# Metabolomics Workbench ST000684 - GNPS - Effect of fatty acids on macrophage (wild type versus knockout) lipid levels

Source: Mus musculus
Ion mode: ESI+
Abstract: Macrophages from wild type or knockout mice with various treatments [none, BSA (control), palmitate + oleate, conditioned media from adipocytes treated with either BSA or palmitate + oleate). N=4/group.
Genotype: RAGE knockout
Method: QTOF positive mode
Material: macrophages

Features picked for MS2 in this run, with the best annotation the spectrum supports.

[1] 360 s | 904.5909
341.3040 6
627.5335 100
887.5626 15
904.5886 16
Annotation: C47H87NO13P+; most likely C47H83O13P as [M+NH4]+. No structure assigned. Likely class: Glycerophospholipids.
Peak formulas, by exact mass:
  m/z 341.3040 C21H41O3+
  m/z 627.5335 C41H71O4+
  m/z 887.5626 C47H84O13P+ (loss of NH3)
  m/z 904.5886 C47H87NO13P+ (precursor)

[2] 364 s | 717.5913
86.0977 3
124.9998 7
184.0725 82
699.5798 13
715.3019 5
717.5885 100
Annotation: Lipid: SM 35:1;O2 (C40H81N2O6P, [M+H]+).
Peak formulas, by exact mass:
  m/z 124.9998 C2H6O4P+
  m/z 184.0725 C5H15NO4P+
  m/z 699.5798 C40H80N2O5P+ (loss of H2O)
  m/z 717.5885 C40H82N2O6P+ (precursor)

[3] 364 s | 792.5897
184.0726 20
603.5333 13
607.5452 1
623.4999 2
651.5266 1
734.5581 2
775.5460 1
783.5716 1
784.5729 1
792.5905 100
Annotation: ether phosphatidylcholine; PC O-38:6; C46H82NO7P; [M+H]+.
Peak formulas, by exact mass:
  m/z 184.0726 C5H15NO4P+
  m/z 603.5333 C39H71O4+ (loss of C7H12NO3P)
  m/z 792.5905 C46H83NO7P+ (precursor)

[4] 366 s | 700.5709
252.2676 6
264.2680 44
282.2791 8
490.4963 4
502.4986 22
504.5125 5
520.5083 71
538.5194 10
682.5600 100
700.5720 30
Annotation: [M+H]+ of HexCer 18:1;O2/16:0, C40H77NO8 (rule-based lipid annotation).
Peak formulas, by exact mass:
  m/z 252.2676 C17H34N+
  m/z 264.2680 C18H34N+
  m/z 282.2791 C18H36NO+
  m/z 490.4963 C33H64NO+
  m/z 502.4986 C34H64NO+ (loss of C6H14O7)
  m/z 504.5125 C34H66NO+ (loss of C6H12O7)
  m/z 520.5083 C34H66NO2+ (loss of C6H12O6)
  m/z 538.5194 C34H68NO3+ (loss of C6H10O5)
  m/z 682.5600 C40H76NO7+ (loss of H2O)
  m/z 700.5720 C40H78NO8+ (precursor)

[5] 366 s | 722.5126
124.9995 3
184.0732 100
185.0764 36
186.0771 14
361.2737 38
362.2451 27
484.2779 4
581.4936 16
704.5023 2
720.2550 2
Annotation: Ion formula C41H73NO7P+; adduct and structure open. Likely class: Glycerophospholipids.
Peak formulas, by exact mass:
  m/z 184.0732 C5H15NO4P+
  m/z 361.2737 C23H37O3+
  m/z 581.4936 C39H65O3+ (loss of C2H8NO4P)

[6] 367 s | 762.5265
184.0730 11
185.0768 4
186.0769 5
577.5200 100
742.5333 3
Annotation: phosphatidylserine; PS 34:1; C40H76NO10P; [M+H]+. Only the total of carbons and double bonds is known.
Peak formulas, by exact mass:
  m/z 186.0769 C8H12NO4+
  m/z 577.5200 C37H69O4+ (loss of C3H8NO6P)

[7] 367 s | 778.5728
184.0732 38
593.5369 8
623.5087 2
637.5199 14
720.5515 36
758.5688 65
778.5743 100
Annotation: Formula only (level 4): ion C45H81NO7P+; adduct uncertain.
Peak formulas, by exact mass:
  m/z 184.0732 C5H15NO4P+
  m/z 778.5743 C45H81NO7P+ (precursor)

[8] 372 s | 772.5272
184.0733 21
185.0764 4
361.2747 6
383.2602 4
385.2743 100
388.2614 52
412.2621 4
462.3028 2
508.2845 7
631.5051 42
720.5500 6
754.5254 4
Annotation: Ion formula C45H75NO7P+; adduct and structure open.
Peak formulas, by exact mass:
  m/z 184.0733 C5H15NO4P+
  m/z 361.2747 C23H37O3+
  m/z 383.2602 C25H35O3+
  m/z 508.2845 C27H43NO6P+

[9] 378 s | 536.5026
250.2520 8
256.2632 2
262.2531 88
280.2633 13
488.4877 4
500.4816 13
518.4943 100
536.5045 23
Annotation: C34H66NO3+; most likely C34H65NO3 as [M+H]+. No structure assigned.
Peak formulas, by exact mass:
  m/z 250.2520 C17H32N+
  m/z 262.2531 C18H32N+
  m/z 280.2633 C18H34NO+
  m/z 500.4816 C34H62NO+ (loss of 2 H2O)
  m/z 518.4943 C34H64NO2+ (loss of H2O)
  m/z 536.5045 C34H66NO3+ (precursor)

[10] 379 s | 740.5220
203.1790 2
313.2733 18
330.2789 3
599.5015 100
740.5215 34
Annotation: Fragments are those of a phosphatidylethanolamine. Mass fits PE 36:4, C41H74NO8P, as [M+H]+.
Peak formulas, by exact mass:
  m/z 313.2733 C19H37O3+
  m/z 599.5015 C39H67O4+ (loss of C2H8NO4P)
  m/z 740.5215 C41H75NO8P+ (precursor)

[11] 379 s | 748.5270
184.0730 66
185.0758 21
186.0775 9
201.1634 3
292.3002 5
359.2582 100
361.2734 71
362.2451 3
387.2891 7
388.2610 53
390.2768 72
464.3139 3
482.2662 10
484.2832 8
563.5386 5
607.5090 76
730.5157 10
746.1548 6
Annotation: Ion formula C43H75NO7P+; adduct and structure open. Likely class: Glycerophospholipids.
Peak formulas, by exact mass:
  m/z 184.0730 C5H15NO4P+
  m/z 292.3002 C20H38N+
  m/z 359.2582 C23H35O3+
  m/z 361.2734 C23H37O3+
  m/z 387.2891 C25H39O3+
  m/z 482.2662 C25H41NO6P+
  m/z 484.2832 C25H43NO6P+
  m/z 563.5386 C37H71O3+ (loss of C6H4NO4P)
  m/z 607.5090 C41H67O3+ (loss of C2H8NO4P)
  m/z 730.5157 C43H73NO6P+ (loss of H2O)

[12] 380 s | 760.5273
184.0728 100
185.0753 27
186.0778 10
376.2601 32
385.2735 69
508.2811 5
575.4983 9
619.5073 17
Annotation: Ion formula C44H75NO7P+; adduct and structure open. Likely class: Glycerophospholipids.
Peak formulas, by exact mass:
  m/z 184.0728 C5H15NO4P+
  m/z 376.2601 C19H39NO4P+
  m/z 508.2811 C27H43NO6P+

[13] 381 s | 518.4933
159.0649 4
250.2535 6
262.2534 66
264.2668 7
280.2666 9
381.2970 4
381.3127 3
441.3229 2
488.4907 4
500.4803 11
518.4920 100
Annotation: C34H64NO2+; most likely C34H65NO3 as [M+H-H2O]+. No structure assigned.
Peak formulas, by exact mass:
  m/z 250.2535 C17H32N+
  m/z 262.2534 C18H32N+
  m/z 264.2668 C18H34N+
  m/z 500.4803 C34H62NO+ (loss of H2O)
  m/z 518.4920 C34H64NO2+ (precursor)

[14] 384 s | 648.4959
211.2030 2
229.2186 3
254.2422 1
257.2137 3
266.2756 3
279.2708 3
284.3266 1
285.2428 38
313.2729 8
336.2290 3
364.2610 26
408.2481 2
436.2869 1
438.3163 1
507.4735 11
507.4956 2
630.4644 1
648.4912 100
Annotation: C35H71NO7P+; most likely C35H70NO7P as [M+H]+. No structure assigned. Likely class: Glycerophospholipids.
Peak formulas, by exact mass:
  m/z 285.2428 C17H33O3+
  m/z 313.2729 C19H37O3+
  m/z 336.2290 C16H35NO4P+
  m/z 364.2610 C18H39NO4P+
  m/z 408.2481 C19H39NO6P+
  m/z 507.4735 C33H63O3+ (loss of C2H8NO4P)
  m/z 648.4912 C35H71NO7P+ (precursor)

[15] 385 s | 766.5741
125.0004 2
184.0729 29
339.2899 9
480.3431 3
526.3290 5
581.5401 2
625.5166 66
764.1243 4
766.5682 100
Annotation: Ion formula C44H81NO7P+; adduct and structure open. Likely class: Glycerophospholipids.
Peak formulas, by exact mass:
  m/z 184.0729 C5H15NO4P+
  m/z 339.2899 C21H39O3+
  m/z 480.3431 C24H51NO6P+
  m/z 526.3290 C28H49NO6P+
  m/z 766.5682 C44H81NO7P+ (precursor)

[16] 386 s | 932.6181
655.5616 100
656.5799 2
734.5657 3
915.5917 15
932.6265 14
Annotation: Level 3: PI 40:4 | C49H87O13P | [M+NH4]+.
Peak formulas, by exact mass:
  m/z 915.5917 C49H88O13P+ (loss of NH3)
  m/z 932.6265 C49H91NO13P+ (precursor)

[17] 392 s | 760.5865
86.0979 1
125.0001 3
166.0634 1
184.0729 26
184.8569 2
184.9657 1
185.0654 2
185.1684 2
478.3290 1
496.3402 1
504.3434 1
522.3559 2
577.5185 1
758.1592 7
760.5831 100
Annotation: PC 34:1, C42H82NO8P, [M+H]+; phosphatidylcholine by its class-specific fragments.
Peak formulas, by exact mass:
  m/z 125.0001 C2H6O4P+
  m/z 184.0729 C5H15NO4P+
  m/z 496.3402 C24H51NO7P+
  m/z 522.3559 C26H53NO7P+
  m/z 760.5831 C42H83NO8P+ (precursor)

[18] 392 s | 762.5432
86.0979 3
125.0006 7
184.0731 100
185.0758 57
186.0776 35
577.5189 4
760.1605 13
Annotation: [M+H]+ of PC O-36:7, C44H76NO7P (rule-based lipid annotation).
Peak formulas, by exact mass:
  m/z 125.0006 C2H6O4P+
  m/z 184.0731 C5H15NO4P+
  m/z 186.0776 C8H12NO4+
  m/z 577.5189 C37H69O4+ (loss of C7H8NO3P)

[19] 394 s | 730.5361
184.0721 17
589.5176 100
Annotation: Ion formula C40H77NO8P+; adduct and structure open.
Peak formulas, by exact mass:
  m/z 184.0721 C5H15NO4P+
  m/z 589.5176 C38H69O4+ (loss of C2H8NO4P)

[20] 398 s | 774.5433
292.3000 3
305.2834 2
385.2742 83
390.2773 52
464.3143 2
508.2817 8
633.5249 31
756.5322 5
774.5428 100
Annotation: C45H77NO7P+; most likely C45H76NO7P as [M+H]+. No structure assigned. Likely class: Glycerophospholipids.
Peak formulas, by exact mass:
  m/z 508.2817 C27H43NO6P+
  m/z 633.5249 C43H69O3+ (loss of C2H8NO4P)
  m/z 756.5322 C45H75NO6P+ (loss of H2O)
  m/z 774.5428 C45H77NO7P+ (precursor)

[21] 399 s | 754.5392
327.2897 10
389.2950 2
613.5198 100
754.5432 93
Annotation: [M+H]+ of PE 37:4, C42H76NO8P (rule-based lipid annotation).
Peak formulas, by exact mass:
  m/z 327.2897 C20H39O3+
  m/z 613.5198 C40H69O4+ (loss of C2H8NO4P)
  m/z 754.5432 C42H77NO8P+ (precursor)

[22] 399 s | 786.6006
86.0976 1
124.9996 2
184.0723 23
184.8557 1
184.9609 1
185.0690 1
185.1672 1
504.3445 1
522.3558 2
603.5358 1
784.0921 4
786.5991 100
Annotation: Lipid: PC 36:2 (C44H84NO8P, [M+H]+).
Peak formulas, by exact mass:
  m/z 86.0976 C5H12N+
  m/z 124.9996 C2H6O4P+
  m/z 184.0723 C5H15NO4P+
  m/z 504.3445 C26H51NO6P+
  m/z 522.3558 C26H53NO7P+
  m/z 786.5991 C44H85NO8P+ (precursor)

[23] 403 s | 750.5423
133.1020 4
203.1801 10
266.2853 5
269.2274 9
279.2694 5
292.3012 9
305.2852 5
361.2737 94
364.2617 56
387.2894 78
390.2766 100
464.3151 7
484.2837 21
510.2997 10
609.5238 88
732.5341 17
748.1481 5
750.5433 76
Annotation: C43H77NO7P+; most likely C43H76NO7P as [M+H]+. No structure assigned. Likely class: Glycerophospholipids.
Peak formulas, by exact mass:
  m/z 203.1801 C15H23+
  m/z 266.2853 C18H36N+
  m/z 269.2274 C20H29+
  m/z 279.2694 C19H35O+
  m/z 292.3012 C20H38N+
  m/z 305.2852 C21H37O+
  m/z 361.2737 C23H37O3+
  m/z 387.2894 C25H39O3+
  m/z 464.3151 C23H47NO6P+
  m/z 484.2837 C25H43NO6P+
  m/z 510.2997 C27H45NO6P+
  m/z 609.5238 C41H69O3+ (loss of C2H8NO4P)
  m/z 732.5341 C43H75NO6P+ (loss of H2O)
  m/z 750.5433 C43H77NO7P+ (precursor)

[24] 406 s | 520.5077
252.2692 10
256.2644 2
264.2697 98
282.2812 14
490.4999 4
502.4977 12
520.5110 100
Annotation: Ion formula C34H66NO2+; adduct and structure open. Likely class: Sphingolipids.
Peak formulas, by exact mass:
  m/z 252.2692 C17H34N+
  m/z 264.2697 C18H34N+
  m/z 282.2812 C18H36NO+
  m/z 502.4977 C34H64NO+ (loss of H2O)
  m/z 520.5110 C34H66NO2+ (precursor)

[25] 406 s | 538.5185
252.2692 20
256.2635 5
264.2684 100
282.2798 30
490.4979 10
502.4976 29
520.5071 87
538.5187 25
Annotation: [M+H]+ of Cer 18:1;O2/16:0, C34H67NO3 (rule-based lipid annotation).
Peak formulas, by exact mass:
  m/z 252.2692 C17H34N+
  m/z 256.2635 C16H34NO+
  m/z 264.2684 C18H34N+
  m/z 282.2798 C18H36NO+
  m/z 490.4979 C33H64NO+ (loss of CH4O2)
  m/z 502.4976 C34H64NO+ (loss of 2 H2O)
  m/z 520.5071 C34H66NO2+ (loss of H2O)
  m/z 538.5187 C34H68NO3+ (precursor)

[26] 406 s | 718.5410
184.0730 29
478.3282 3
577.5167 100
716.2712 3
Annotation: Ion formula C39H77NO8P+; adduct and structure open.
Peak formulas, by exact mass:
  m/z 184.0730 C5H15NO4P+
  m/z 577.5167 C37H69O4+ (loss of C2H8NO4P)

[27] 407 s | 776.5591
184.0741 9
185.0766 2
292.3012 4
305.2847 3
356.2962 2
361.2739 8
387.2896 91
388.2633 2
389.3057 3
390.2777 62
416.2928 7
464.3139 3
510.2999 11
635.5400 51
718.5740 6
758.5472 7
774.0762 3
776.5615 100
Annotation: Ion formula C45H79NO7P+; adduct and structure open.
Peak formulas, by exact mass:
  m/z 184.0741 C5H15NO4P+
  m/z 292.3012 C20H38N+
  m/z 361.2739 C23H37O3+
  m/z 387.2896 C25H39O3+
  m/z 510.2999 C27H45NO6P+
  m/z 635.5400 C43H71O3+ (loss of C2H8NO4P)
  m/z 758.5472 C45H77NO6P+ (loss of H2O)
  m/z 776.5615 C45H79NO7P+ (precursor)

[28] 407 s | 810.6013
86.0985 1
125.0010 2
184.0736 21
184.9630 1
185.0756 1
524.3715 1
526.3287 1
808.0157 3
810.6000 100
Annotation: Fragments are those of a phosphatidylcholine. Mass fits PC 38:4, C46H84NO8P, as [M+H]+.
Peak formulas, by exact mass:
  m/z 125.0010 C2H6O4P+
  m/z 184.0736 C5H15NO4P+
  m/z 524.3715 C26H55NO7P+
  m/z 810.6000 C46H85NO8P+ (precursor)

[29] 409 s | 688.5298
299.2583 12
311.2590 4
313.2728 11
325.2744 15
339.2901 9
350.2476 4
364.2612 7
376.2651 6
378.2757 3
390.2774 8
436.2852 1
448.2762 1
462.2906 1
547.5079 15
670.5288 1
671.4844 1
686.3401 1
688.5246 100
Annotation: C38H75NO7P+; most likely C38H74NO7P as [M+H]+. No structure assigned.
Peak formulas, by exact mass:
  m/z 299.2583 C18H35O3+
  m/z 311.2590 C19H35O3+
  m/z 313.2728 C19H37O3+
  m/z 325.2744 C20H37O3+
  m/z 339.2901 C21H39O3+
  m/z 376.2651 C26H34NO+
  m/z 378.2757 C19H41NO4P+
  m/z 390.2774 C20H41NO4P+
  m/z 436.2852 C21H43NO6P+
  m/z 547.5079 C36H67O3+ (loss of C2H8NO4P)
  m/z 688.5246 C38H75NO7P+ (precursor)
